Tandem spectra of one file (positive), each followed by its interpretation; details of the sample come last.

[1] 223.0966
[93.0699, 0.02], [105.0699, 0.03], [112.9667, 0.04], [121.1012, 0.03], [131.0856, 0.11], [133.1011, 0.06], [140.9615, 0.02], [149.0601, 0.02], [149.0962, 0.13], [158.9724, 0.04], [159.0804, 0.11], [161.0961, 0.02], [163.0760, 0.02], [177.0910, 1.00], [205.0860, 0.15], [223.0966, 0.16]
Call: Likely formula C12H14O4 ([M+H]+, ion C12H15O4+). It comes off at 315 s.
Peak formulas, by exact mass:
223.0966 = precursor
205.0860 = C12H13O3+ (loss of H2O)
177.0910 = C11H13O2+ (loss of CH2O2)
159.0804 = C11H11O+ (loss of CH2O2 + H2O)
149.0962 = C10H13O+ (loss of C2H2O3)
133.1011 = C10H13+ (loss of C2H2O4)
131.0856 = C10H11+ (loss of C2H4O4)

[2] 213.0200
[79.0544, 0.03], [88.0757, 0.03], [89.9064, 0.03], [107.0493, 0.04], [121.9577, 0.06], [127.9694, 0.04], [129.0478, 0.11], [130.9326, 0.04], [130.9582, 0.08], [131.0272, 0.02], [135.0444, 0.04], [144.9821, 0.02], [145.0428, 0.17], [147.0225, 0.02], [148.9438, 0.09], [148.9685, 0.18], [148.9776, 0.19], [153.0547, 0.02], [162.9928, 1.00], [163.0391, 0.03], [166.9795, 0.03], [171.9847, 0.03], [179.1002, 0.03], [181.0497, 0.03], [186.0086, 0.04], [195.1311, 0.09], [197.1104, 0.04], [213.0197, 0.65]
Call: No confident match or formula. It comes off at 319 s.

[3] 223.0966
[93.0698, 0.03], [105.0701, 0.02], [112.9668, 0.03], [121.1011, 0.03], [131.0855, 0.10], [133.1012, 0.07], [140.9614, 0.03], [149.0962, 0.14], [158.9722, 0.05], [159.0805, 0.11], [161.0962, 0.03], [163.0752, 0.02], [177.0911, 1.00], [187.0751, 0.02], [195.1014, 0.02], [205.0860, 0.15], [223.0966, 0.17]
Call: Likely formula C12H14O4 ([M+H]+, ion C12H15O4+). It comes off at 320 s.
Peak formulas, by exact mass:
223.0966 = precursor
205.0860 = C12H13O3+ (loss of H2O)
177.0911 = C11H13O2+ (loss of CH2O2)
159.0805 = C11H11O+ (loss of CH2O2 + H2O)
149.0962 = C10H13O+ (loss of C2H2O3)
133.1012 = C10H13+ (loss of C2H2O4)
131.0855 = C10H11+ (loss of C2H4O4)

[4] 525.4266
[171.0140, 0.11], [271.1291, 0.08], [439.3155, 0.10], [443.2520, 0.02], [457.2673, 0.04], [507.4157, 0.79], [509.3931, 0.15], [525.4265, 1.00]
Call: Best formula C30H56N2O5 as [M+H]+; not identified further. It comes off at 321 s.
Peak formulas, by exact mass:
525.4265 = precursor
509.3931 = C29H53N2O5+ (loss of CH4)
507.4157 = C30H55N2O4+ (loss of H2O)
439.3155 = C24H43N2O5+ (loss of C6H14)
271.1291 = C12H19N2O5+

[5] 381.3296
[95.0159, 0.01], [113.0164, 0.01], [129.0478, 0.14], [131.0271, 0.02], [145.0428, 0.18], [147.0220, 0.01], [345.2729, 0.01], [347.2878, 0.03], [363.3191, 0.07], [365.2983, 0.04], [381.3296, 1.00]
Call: No confident match or formula. It comes off at 322 s.

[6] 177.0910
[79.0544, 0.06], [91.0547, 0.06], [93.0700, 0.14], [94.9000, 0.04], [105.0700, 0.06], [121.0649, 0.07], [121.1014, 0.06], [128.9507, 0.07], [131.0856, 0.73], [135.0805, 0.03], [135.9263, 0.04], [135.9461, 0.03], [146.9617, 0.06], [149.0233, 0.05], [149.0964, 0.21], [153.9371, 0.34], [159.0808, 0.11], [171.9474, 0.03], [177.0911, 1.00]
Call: Ion formula C11H13O2+; adduct and structure open. May be an in-source fragment. It comes off at 326 s.
Peak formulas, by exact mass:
177.0911 = precursor
159.0808 = C11H11O+ (loss of H2O)
149.0964 = C10H13O+ (loss of CO)
135.0805 = C9H11O+ (loss of C2H2O)
131.0856 = C10H11+ (loss of CH2O2)
121.1014 = C9H13+ (loss of C2O2)
121.0649 = C8H9O+ (loss of C3H4O)
105.0700 = C8H9+ (loss of C3H4O2)
93.0700 = C7H9+ (loss of C4H4O2)
91.0547 = C7H7+ (loss of C4H6O2)
79.0544 = C6H7+ (loss of C5H6O2)

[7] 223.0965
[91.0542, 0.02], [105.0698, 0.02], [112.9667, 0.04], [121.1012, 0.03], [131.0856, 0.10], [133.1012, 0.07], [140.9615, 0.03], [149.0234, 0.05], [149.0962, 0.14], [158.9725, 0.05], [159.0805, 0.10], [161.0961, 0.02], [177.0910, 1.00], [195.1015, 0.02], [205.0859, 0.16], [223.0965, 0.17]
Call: Likely formula C12H14O4 ([M+H]+, ion C12H15O4+). It comes off at 326 s.
Peak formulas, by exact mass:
223.0965 = precursor
205.0859 = C12H13O3+ (loss of H2O)
177.0910 = C11H13O2+ (loss of CH2O2)
159.0805 = C11H11O+ (loss of CH2O2 + H2O)
149.0962 = C10H13O+ (loss of C2H2O3)
149.0234 = C8H5O3+ (loss of C4H10O)
133.1012 = C10H13+ (loss of C2H2O4)
131.0856 = C10H11+ (loss of C2H4O4)

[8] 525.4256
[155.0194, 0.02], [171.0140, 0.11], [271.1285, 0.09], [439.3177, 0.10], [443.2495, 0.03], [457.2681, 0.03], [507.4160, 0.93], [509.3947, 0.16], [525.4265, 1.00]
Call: Level 4: C30H56N2O5 | [M+H]+. It comes off at 327 s.
Peak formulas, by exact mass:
525.4265 = precursor
509.3947 = C29H53N2O5+ (loss of CH4)
507.4160 = C30H55N2O4+ (loss of H2O)
439.3177 = C24H43N2O5+ (loss of C6H14)
271.1285 = C12H19N2O5+

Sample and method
Instrument: Q Exactive
Study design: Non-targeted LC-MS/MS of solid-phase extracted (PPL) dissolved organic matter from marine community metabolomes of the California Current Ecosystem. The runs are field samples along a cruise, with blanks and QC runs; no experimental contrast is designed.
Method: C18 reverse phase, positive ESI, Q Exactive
Run type: blank
Project: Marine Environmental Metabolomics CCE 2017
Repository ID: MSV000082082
